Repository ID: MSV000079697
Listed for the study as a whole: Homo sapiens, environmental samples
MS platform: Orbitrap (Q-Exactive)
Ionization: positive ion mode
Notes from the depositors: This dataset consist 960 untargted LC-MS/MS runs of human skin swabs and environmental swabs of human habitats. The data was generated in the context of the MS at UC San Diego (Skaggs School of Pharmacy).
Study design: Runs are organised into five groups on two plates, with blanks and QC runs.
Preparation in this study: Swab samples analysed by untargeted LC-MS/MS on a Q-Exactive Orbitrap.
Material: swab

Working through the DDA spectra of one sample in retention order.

{"id": "F1", "precursorMz": 229.1546, "retentionTimeS": 67, "precursorCharge": "1+", "peak_mz": [116.071, 86.097, 183.113, 84.045, 118.086, 229.155, 117.074, 114.092, 132.102, 184.116, 115.095, 87.100, 138.091, 155.118, 97.065], "y": [100, 61, 33, 20, 19, 15, 7, 4, 4, 4, 4, 3, 3, 2, 2], "label": ["C5H10NO2+", "C5H12N+", "C9H15N2O2+ (loss of C2H6O)", "C4H6NO+", "C5H12NO2+", "precursor", "", "C6H12NO+", "C6H14NO2+ (loss of C5H7NO)", "", "", "", "", "", ""]}
Call: Ion C11H21N2O3+, likely [M+H]+ of C11H20N2O3; structure open. Class: Carboxylic acids and derivatives.
Chance of each structure for C11H20N2O3 [M+H]+: Leucylproline, CC(C)CC(N)C(=O)N1CCCC1C(=O)O: 0.07; H-Ile-Pro-OH, CCC(C)C(N)C(=O)N1CCCC1C(=O)O: 0.04; not listed: 0.89

{"id": "F2", "precursorMz": 231.1705, "retentionTimeS": 73, "precursorCharge": "1+", "peak_mz": [231.170, 132.102, 86.097, 185.165, 116.071, 117.074, 186.115, 111.081, 142.124, 125.098, 84.961, 87.101, 107.087, 95.051, 188.130, 139.040, 167.109, 109.066], "y": [100, 97, 95, 26, 23, 20, 20, 18, 16, 14, 12, 11, 10, 10, 10, 10, 9, 9], "label": ["precursor", "C6H14NO2+ (loss of C5H9NO)", "C5H12N+", "C10H21N2O+ (loss of CH2O2)", "C5H10NO2+", "", "", "C7H11O+", "", "", "", "", "", "", "", "", "", "C7H9O+"]}
Call: Ion C11H23N2O3+, likely [M+H]+ of C11H22N2O3; structure open. Class: Carboxylic acids and derivatives.

{"id": "F3", "precursorMz": 453.1392, "retentionTimeS": 82, "precursorCharge": "1+", "peak_mz": [139.039, 123.044, 165.057, 291.086, 85.029, 147.044, 140.070, 140.044, 97.030, 273.079, 292.092, 225.112, 127.041, 124.049, 207.068], "y": [100, 42, 18, 18, 14, 13, 9, 8, 6, 5, 4, 3, 2, 2, 2], "label": ["C7H7O3+", "C7H7O2+", "", "C15H15O6+", "C4H5O2+", "C9H7O2+", "", "", "", "", "", "", "", "", ""]}
Call: Ion C21H25O11+, likely [M+H]+ of C21H24O11; structure open. Class: Flavonoids.
Chance of each structure for C21H24O11 [M+H]+: Catechin 7-O-glucopyranoside, OCC1OC(Oc2cc(O)c3c(c2)OC(c2ccc(O)c(O)c2)C(O)C3)C(O)C(O)C1O: 0.50; Catechin-5-O-glucoside, OCC1OC(Oc2cc(O)cc3c2CC(O)C(c2ccc(O)c(O)c2)O3)C(O)C(O)C1O: 0.17; Catechin 4'-O-glucopyranoside, OCC1OC(Oc2ccc(C3Oc4cc(O)cc(O)c4CC3O)cc2O)C(O)C(O)C1O: 0.07; Catechin 3'-glucoside, OCC1OC(Oc2cc(C3Oc4cc(O)cc(O)c4CC3O)ccc2O)C(O)C(O)C1O: 0.05; not listed: 0.21

{"id": "F4", "precursorMz": 312.1916, "retentionTimeS": 99, "precursorCharge": "1+", "peak_mz": [312.191, 266.186, 221.165, 103.039, 110.072, 89.060, 248.176, 297.154, 294.181, 156.077, 151.039, 133.088, 267.192, 181.083, 95.061, 131.072, 87.045, 191.154], "y": [100, 34, 28, 20, 16, 14, 11, 10, 9, 9, 9, 7, 6, 6, 5, 4, 4, 4], "label": ["precursor", "C14H24N3O2+ (loss of CH2O2)", "C13H21N2O+ (loss of C2H5NO3)", "C4H7O3+", "C5H8N3+", "", "C14H22N3O+ (loss of CH2O2 + H2O)", "", "C15H24N3O3+ (loss of H2O)", "C6H10N3O2+", "C8H7O3+", "", "", "", "C5H7N2+", "", "", "C12H19N2+"]}
Call: Ion C15H26N3O4+, likely [M+H]+ of C15H25N3O4; structure open. Class: Carboxylic acids and derivatives.
Chance of each structure for C15H25N3O4 [M+H]+: CC(C)CCCC(O)CC(=O)NC(Cc1cnc[nH]1)C(=O)O (in silico): 0.08; 3-hydroxynonanoyl histidine, CCCCCCC(O)CC(=O)NC(Cc1cnc[nH]1)C(=O)O (in silico): 0.05; CCCCCC(O)CCC(=O)NC(Cc1cnc[nH]1)C(=O)O (in silico): 0.03; not listed: 0.84

{"id": "F5", "precursorMz": 190.1075, "retentionTimeS": 100, "precursorCharge": "1+", "peak_mz": [144.102, 130.123, 167.977, 145.106, 112.112, 172.133, 118.087, 139.982, 95.086, 116.966, 88.040, 105.963], "y": [100, 13, 11, 9, 8, 7, 6, 5, 5, 3, 3, 2], "label": ["C7H14NO2+ (loss of CH2O2)", "", "", "", "C7H14N+ (loss of CH2O4)", "", "C5H12NO2+ (loss of C3H4O2)", "", "C7H11+ (loss of CH5NO4)", "", "", ""]}
Call: Composition C8H16NO4+; not identified further. Class: Carboxylic acids and derivatives.
